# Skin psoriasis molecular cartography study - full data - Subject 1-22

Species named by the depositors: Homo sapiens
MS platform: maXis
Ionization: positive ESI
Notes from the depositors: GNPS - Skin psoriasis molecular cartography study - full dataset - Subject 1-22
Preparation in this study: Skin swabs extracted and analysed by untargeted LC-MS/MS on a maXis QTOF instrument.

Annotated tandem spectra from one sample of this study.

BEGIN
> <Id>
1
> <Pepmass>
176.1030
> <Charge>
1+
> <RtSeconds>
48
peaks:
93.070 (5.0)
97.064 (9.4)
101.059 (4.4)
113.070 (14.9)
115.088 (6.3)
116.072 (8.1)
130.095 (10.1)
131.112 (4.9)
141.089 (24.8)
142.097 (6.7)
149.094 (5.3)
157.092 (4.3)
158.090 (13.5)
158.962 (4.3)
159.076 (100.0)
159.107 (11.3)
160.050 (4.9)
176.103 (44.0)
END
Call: Ion C6H14N3O3+, likely [M+H]+ of C6H13N3O3; structure open. Class: Carboxylic acids and derivatives. (p = 1.00).
Ranked candidates for C6H13N3O3 [M+H]+: Citrulline, NC(=O)NCCCC(N)C(=O)O 26%; [(2-aminoacetyl)-(2-aminoethyl)amino] acetate, CC(=O)ON(CCN)C(=O)CN 4%; not listed 70%

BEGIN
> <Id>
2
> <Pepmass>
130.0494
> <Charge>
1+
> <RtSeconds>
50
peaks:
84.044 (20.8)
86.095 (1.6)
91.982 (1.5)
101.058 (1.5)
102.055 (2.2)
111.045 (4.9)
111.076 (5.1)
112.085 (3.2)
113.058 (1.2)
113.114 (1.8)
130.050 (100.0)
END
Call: The ion is C5H8NO3+. (p = 0.98)

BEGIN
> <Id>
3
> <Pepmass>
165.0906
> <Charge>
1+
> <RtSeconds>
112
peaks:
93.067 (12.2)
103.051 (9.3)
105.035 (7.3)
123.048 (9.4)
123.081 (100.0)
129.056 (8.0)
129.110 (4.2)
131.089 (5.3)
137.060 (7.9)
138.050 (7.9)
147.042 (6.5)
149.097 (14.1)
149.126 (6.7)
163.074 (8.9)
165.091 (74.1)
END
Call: Ion C10H13O2+, likely [M+H]+ of C10H12O2; structure open. (p = 0.94).
Ranked candidates for C10H12O2 [M+H]+: (5-ethenylcyclohexa-1,3-dien-1-yl) acetate, C=CC1C=CC=C(OC(C)=O)C1 34%; CC(=O)c1cc(C)c(O)c(C)c1 7%; (4-ethenylcyclohexa-1,5-dien-1-yl) acetate, C=CC1C=CC(OC(C)=O)=CC1 6%; not listed 53%

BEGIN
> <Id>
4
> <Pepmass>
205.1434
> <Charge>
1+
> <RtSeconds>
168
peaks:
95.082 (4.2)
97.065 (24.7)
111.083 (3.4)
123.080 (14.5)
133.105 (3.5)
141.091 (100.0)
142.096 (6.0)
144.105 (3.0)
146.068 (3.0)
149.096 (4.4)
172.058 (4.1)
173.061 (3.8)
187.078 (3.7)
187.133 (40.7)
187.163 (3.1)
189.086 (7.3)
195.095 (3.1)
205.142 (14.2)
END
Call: Ion C10H21O4+, likely [M+H]+ of C10H20O4; structure open. (p = 0.90)

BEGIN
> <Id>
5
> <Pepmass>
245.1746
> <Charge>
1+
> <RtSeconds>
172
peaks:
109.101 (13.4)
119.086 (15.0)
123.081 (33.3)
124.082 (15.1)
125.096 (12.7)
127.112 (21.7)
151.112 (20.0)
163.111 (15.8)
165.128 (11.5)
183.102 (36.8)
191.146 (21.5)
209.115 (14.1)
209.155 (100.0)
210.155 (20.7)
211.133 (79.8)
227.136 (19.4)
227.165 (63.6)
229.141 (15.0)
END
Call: Ion C13H25O4+, likely [M+H]+ of C13H24O4; structure open. (p = 0.88).
Ranked candidates for C13H24O4 [M+H]+: Brassylic acid, O=C(O)CCCCCCCCCCCC(=O)O 46%; 7-Megastigmene-3,5,6,9-tetraol, CC(O)C=CC1(O)C(C)(C)CC(O)CC1(C)O 4%; not listed 50%
